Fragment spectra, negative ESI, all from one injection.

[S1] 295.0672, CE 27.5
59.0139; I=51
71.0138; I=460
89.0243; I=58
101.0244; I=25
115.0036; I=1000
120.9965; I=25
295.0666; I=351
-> Fragment formulas: 115.0036 C4H3O4-, 89.0243 C3H5O3-, 71.0138 C3H3O2-, 59.0139 C2H3O2-. Ion formula C10H15O10-; adduct and structure open.

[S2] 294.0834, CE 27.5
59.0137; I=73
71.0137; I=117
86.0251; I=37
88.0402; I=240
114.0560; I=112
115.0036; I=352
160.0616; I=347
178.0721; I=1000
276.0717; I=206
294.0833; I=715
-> Best ion formula, uncertain: C10H16NO9-. Class: Carboxylic acids and derivatives.

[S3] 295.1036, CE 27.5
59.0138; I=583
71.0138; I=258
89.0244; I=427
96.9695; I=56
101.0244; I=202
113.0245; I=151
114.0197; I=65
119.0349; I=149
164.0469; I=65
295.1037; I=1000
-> Peaks explained: 119.0349 C4H7O4-, 113.0245 C5H5O3-, 101.0244 C4H5O3-, 89.0244 C3H5O3-, 71.0138 C3H3O2-, 59.0138 C2H3O2-. Ion formula C11H19O9-; adduct and structure open.

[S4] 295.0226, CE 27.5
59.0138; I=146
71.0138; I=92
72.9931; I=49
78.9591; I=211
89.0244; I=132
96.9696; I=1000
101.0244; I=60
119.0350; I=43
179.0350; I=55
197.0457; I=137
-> Fragments: 197.0457 C9H9O5-, 96.9696 H2O4P-, 89.0244 C3H5O3-, 78.9591 O3P-, 71.0138 C3H3O2-, 59.0138 C2H3O2-. Likely formula C9H13O9P ([M-H]-, ion C9H12O9P-).

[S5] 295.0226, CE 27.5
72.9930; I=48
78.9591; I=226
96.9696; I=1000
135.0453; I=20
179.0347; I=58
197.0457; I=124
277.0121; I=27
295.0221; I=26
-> Assigned ions: 197.0457 C9H9O5-, 96.9696 H2O4P-, 78.9591 O3P-, 72.9930 C2HO3-. Likely formula C9H13O9P ([M-H]-, ion C9H12O9P-).

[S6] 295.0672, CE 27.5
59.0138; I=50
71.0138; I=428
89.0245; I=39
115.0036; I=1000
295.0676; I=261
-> Likely formula C10H16O10 ([M-H]-, ion C10H15O10-).
Ranked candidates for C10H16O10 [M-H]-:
- O=C(O)C=CC(=O)OC(O)C(O)C(O)C(O)C(O)CO (14%)
- Malic acid-1-O-glucopyranoside, O=C(O)CC(OC1OC(CO)C(O)C(O)C1O)C(=O)O (7%)
- O=CC(OC(=O)C(O)CC(=O)O)C(O)C(O)C(O)CO (3%)
- none of these (76%)

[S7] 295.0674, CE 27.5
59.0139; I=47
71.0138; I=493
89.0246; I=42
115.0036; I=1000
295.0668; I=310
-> Peaks explained: 115.0036 C4H3O4-, 89.0246 C3H5O3-, 71.0138 C3H3O2-, 59.0139 C2H3O2-. Likely formula C10H16O10 ([M-H]-, ion C10H15O10-).
Ranked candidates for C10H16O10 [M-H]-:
- O=C(O)C=CC(=O)OC(O)C(O)C(O)C(O)C(O)CO (14%)
- Malic acid-1-O-glucopyranoside, O=C(O)CC(OC1OC(CO)C(O)C(O)C1O)C(=O)O (7%)
- O=CC(OC(=O)C(O)CC(=O)O)C(O)C(O)C(O)CO (3%)
- none of these (76%)

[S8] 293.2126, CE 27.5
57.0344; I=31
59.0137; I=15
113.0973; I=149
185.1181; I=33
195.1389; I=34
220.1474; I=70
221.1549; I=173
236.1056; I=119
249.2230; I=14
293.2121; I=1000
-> Ion formula C18H29O3-; adduct and structure open. Class: Fatty Acyls.

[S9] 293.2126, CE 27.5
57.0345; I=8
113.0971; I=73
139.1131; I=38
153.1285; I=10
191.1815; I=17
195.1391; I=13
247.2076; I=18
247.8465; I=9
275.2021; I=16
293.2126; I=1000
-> Ion formula C18H29O3-; adduct and structure open. Class: Fatty Acyls.

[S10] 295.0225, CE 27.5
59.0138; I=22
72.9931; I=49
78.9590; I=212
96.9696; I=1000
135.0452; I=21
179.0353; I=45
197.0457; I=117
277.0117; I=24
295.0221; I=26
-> Fragments: 197.0457 C9H9O5-, 96.9696 H2O4P-, 78.9590 O3P-, 72.9931 C2HO3-. Likely formula C9H13O9P ([M-H]-, ion C9H12O9P-).

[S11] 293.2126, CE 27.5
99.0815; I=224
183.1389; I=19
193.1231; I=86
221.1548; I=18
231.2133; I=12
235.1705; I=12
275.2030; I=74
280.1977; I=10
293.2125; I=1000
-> Ion formula C18H29O3-; adduct and structure open.

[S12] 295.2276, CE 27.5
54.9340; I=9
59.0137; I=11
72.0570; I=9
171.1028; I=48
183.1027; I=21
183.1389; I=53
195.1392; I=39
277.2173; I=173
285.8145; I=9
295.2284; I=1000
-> Ion formula C18H31O3-; adduct and structure open. Class: Fatty Acyls.

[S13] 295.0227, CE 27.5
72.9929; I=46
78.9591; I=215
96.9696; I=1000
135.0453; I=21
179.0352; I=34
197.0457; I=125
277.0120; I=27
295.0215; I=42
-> Main product ions: 197.0457 C9H9O5-, 96.9696 H2O4P-, 78.9591 O3P-, 72.9929 C2HO3-. Likely formula C9H13O9P ([M-H]-, ion C9H12O9P-).

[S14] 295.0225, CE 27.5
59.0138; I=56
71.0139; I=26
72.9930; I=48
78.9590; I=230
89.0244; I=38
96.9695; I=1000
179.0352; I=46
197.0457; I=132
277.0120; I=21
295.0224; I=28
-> Peaks explained: 197.0457 C9H9O5-, 96.9695 H2O4P-, 78.9590 O3P-, 72.9930 C2HO3-, 59.0138 C2H3O2-. Likely formula C9H13O9P ([M-H]-, ion C9H12O9P-).

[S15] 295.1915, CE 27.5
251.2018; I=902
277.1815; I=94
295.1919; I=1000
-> Peaks explained: 277.1815 C17H25O3-, 251.2018 C16H27O2-. Ion formula C17H27O4-; adduct and structure open.

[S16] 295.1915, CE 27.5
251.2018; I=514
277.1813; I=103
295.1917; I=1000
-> Main product ions: 277.1813 C17H25O3-, 251.2018 C16H27O2-. Ion formula C17H27O4-; adduct and structure open.

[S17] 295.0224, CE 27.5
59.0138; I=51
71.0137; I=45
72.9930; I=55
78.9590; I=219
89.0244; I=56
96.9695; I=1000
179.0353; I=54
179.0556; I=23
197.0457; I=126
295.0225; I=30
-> Likely formula C9H13O9P ([M-H]-, ion C9H12O9P-).

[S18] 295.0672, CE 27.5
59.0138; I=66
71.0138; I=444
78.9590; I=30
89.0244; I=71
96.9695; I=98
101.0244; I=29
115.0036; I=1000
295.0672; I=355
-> Main product ions: 115.0036 C4H3O4-, 89.0244 C3H5O3-, 71.0138 C3H3O2-, 59.0138 C2H3O2-. Ion formula C10H15O10-; adduct and structure open.

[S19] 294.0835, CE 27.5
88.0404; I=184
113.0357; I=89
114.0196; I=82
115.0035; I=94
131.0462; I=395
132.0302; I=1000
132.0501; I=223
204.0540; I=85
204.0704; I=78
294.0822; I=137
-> Fragment formulas: 132.0302 C4H6NO4-, 88.0404 C3H6NO2-. Likely formula C10H17NO9 ([M-H]-, ion C10H16NO9-). Class: Carboxylic acids and derivatives.
Ranked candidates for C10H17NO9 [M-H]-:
- O=C(O)CC(NCC(=O)C(O)C(O)C(O)CO)C(=O)O (52%)
- O=C(O)CC(NCC1(O)OC(CO)C(O)C1O)C(=O)O (4%)
- none of these (44%)

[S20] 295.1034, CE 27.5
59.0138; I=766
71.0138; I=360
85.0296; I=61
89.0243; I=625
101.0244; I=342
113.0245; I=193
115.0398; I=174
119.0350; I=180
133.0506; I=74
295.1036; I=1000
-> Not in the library, but it fragments like Trehalose (OCC1OC(OC2OC(CO)C(O)C(O)C2O)C(O)C(O)C1O) offset by -46.0055 = -CH2O2. That gives C11H20O9 ([M-H]-).

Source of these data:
Organism listed for the study: Coptis chinensis
Acquired on: Q Exactive
Project: Reference metabolome of Coptis chinensis, several tissues, redundant spectra removed
